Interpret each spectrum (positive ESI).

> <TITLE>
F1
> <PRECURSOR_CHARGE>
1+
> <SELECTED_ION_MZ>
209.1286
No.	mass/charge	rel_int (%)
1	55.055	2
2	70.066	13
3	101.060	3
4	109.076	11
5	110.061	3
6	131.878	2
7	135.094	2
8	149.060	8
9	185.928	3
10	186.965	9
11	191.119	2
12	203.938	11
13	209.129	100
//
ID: The ion is C11H17N2O2+. tR 69 s.
Annotated peaks: 55.055 C4H7+; 70.066 C4H8N+; 101.060 C5H9O2+; 109.076 C6H9N2+; 110.061 C6H8NO+; 149.060 C9H9O2+; 191.119 C11H15N2O+; 209.129 precursor

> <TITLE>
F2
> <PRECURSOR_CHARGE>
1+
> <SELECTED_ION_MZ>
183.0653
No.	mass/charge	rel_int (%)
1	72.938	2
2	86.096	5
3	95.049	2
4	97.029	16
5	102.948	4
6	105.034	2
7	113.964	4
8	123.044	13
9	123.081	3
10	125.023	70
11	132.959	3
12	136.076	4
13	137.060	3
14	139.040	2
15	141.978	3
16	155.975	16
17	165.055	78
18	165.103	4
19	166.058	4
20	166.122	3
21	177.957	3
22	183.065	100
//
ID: C9H11O4+; most likely C9H10O4 as [M+H]+. No structure assigned. tR 70 s.
Annotated peaks: 97.029 C5H5O2+; 123.044 C7H7O2+; 125.023 C6H5O3+; 165.055 C9H9O3+; 183.065 precursor

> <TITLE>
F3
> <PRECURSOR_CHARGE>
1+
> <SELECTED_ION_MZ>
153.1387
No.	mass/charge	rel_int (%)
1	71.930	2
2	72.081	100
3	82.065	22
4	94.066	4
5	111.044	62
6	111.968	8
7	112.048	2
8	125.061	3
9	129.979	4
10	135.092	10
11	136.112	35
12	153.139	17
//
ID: The ion is C9H17N2+. tR 74 s.
Annotated peaks: 72.081 C4H10N+; 82.065 C5H8N+; 136.112 C9H14N+; 153.139 precursor

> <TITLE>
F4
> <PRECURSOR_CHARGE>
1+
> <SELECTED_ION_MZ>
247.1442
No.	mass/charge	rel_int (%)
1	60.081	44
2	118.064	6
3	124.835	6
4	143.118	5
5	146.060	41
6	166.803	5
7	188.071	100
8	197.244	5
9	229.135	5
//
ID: The ion is C14H19N2O2+. Class: Carboxylic acids and derivatives. tR 79 s.
Annotated peaks: 60.081 C3H10N+; 118.064 C8H8N+; 143.118 C7H15N2O+; 146.060 C9H8NO+; 188.071 C11H10NO2+

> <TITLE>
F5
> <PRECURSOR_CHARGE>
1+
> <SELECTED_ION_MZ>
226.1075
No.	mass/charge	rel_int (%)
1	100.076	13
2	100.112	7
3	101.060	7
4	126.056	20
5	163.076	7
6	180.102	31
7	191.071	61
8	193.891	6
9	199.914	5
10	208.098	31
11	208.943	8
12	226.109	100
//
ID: C11H16NO4+; most likely C11H15NO4 as [M+H]+. No structure assigned. tR 81 s.
Annotated peaks: 100.076 C5H10NO+; 101.060 C5H9O2+; 126.056 C6H8NO2+; 163.076 C10H11O2+; 180.102 C10H14NO2+; 191.071 C11H11O3+; 208.098 C11H14NO3+; 226.109 precursor

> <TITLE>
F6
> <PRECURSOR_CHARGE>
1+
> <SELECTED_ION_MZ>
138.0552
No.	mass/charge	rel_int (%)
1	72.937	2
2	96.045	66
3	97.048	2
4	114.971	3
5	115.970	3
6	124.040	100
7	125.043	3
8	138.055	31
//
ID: The ion is C7H8NO2+. Class: Pyridines and derivatives. tR 90 s.
Annotated peaks: 96.045 C5H6NO+; 124.040 C6H6NO2+; 138.055 precursor

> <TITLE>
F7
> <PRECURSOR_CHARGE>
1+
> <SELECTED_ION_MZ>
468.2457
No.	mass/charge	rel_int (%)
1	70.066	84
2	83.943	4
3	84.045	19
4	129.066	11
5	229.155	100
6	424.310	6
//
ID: C21H34N5O7+; most likely C21H33N5O7 as [M+H]+. No structure assigned. tR 99 s.
Ranked candidates for C21H33N5O7 [M+H]+: CC(C)CC(NC(=O)C1CCCN1C(=O)C(CCC(N)=O)NC(=O)C1CCC(=O)N1)C(=O)O 0.20; CCC(C)C(NC(=O)C1CCCN1C(=O)C(CCC(N)=O)NC(=O)C1CCC(=O)N1)C(=O)O (in silico) 0.06; something else 0.74
Annotated peaks: 70.066 C4H8N+; 84.045 C4H6NO+; 129.066 C5H9N2O2+; 229.155 C11H21N2O3+

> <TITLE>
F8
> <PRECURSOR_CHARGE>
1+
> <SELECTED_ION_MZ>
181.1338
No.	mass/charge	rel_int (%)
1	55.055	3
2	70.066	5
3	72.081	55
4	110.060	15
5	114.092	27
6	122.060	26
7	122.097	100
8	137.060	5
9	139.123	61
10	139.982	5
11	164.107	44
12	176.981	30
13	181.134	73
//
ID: C10H17N2O+; most likely C10H16N2O as [M+H]+. No structure assigned. tR 115 s.
Annotated peaks: 70.066 C4H8N+; 72.081 C4H10N+; 110.060 C6H8NO+; 114.092 C6H12NO+; 122.060 C7H8NO+; 122.097 C8H12N+; 139.123 C8H15N2+; 164.107 C10H14NO+; 181.134 precursor

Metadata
Sample origin: Homo sapiens
MS platform: Q Exactive
Preparation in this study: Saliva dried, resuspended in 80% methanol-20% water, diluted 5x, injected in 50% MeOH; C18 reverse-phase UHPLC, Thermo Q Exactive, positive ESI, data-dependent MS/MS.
Sample: time: 12:00 h; extract: 80% methanol; material: saliva
Title: SEED - Saliva Dataset
Repository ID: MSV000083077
